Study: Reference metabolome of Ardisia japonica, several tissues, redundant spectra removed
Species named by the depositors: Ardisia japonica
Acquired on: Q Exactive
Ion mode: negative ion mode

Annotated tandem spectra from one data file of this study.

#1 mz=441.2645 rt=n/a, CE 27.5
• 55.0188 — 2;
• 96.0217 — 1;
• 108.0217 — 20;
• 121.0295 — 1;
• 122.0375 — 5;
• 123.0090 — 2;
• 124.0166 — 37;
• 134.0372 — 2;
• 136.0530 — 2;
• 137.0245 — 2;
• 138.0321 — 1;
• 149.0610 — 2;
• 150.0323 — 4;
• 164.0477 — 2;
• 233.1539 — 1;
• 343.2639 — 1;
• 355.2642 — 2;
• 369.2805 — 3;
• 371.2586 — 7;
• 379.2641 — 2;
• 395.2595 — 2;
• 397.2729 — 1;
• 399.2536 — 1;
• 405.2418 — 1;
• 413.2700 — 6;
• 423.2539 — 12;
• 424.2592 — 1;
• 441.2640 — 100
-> Ion C27H37O5-, likely [M-H]- of C27H38O5; structure open. Estimated probability 0.99.
Annotated peaks: m/z 55.0188 C3H3O-; m/z 108.0217 C6H4O2-•; m/z 121.0295 C7H5O2-; m/z 122.0375 C7H6O2-•; m/z 124.0166 C6H4O3-•; m/z 137.0245 C7H5O3-; m/z 149.0610 C9H9O2-; m/z 150.0323 C8H6O3-•; m/z 355.2642 C24H35O2- (loss of C3H2O3); m/z 369.2805 C25H37O2- (loss of C2O3); m/z 371.2586 C24H35O3- (loss of C3H2O2); m/z 379.2641 C26H35O2- (loss of CH2O3); m/z 395.2595 C26H35O3- (loss of CH2O2); m/z 413.2700 C26H37O4- (loss of CO); m/z 423.2539 C27H35O4- (loss of H2O); m/z 441.2640 C27H37O5- precursor

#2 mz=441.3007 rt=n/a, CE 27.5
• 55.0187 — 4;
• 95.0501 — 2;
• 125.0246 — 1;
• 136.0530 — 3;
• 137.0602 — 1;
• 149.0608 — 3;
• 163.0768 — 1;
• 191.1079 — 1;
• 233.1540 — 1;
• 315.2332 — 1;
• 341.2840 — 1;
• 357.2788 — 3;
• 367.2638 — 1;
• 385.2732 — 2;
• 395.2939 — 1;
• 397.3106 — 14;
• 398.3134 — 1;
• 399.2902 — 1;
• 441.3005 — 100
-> Ion formula C28H41O4-; adduct and structure open. Likely class: Phenols. Estimated probability 1.00.
Annotated peaks: m/z 55.0187 C3H3O-; m/z 95.0501 C6H7O-; m/z 136.0530 C8H8O2-•; m/z 149.0608 C9H9O2-; m/z 163.0768 C10H11O2-; m/z 233.1540 C15H21O2-; m/z 367.2638 C25H35O2- (loss of C3H6O2); m/z 397.3106 C27H41O2- (loss of CO2); m/z 399.2902 C26H39O3- (loss of C2H2O); m/z 441.3005 C28H41O4- precursor

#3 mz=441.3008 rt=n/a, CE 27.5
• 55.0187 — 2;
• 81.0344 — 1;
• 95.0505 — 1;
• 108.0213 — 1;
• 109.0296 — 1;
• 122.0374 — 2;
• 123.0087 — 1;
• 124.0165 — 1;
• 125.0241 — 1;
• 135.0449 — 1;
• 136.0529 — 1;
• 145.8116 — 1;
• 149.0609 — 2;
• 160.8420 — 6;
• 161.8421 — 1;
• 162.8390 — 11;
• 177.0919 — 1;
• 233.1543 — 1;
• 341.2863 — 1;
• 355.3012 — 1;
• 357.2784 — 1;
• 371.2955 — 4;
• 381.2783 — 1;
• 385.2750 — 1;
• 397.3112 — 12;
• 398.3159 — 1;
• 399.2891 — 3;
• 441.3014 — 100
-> Ion formula C28H41O4-; adduct and structure open. Likely class: Phenols. Estimated probability 0.99.
Annotated peaks: m/z 55.0187 C3H3O-; m/z 81.0344 C5H5O-; m/z 95.0505 C6H7O-; m/z 109.0296 C6H5O2-; m/z 122.0374 C7H6O2-•; m/z 125.0241 C6H5O3-; m/z 135.0449 C8H7O2-; m/z 136.0529 C8H8O2-•; m/z 149.0609 C9H9O2-; m/z 177.0919 C11H13O2-; m/z 233.1543 C15H21O2-; m/z 341.2863 C24H37O-; m/z 355.3012 C25H39O- (loss of C3H2O3); m/z 371.2955 C25H39O2- (loss of C3H2O2); m/z 385.2750 C25H37O3- (loss of C3H4O); m/z 397.3112 C27H41O2- (loss of CO2); m/z 441.3014 C28H41O4- precursor

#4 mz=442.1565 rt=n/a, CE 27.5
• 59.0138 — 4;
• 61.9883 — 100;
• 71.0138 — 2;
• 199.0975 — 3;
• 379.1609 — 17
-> Level 4: C16H28NO13-.

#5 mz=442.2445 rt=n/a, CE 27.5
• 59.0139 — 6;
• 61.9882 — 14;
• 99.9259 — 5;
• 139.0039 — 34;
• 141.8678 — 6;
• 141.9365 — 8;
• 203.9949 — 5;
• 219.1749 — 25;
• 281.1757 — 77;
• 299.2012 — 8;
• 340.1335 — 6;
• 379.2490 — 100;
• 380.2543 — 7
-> Precursor ion composition C22H36NO8-; no structure assigned.
Annotated peaks: m/z 59.0139 C2H3O2-; m/z 219.1749 C15H23O-; m/z 281.1757 C16H25O4-; m/z 299.2012 C20H27O2-
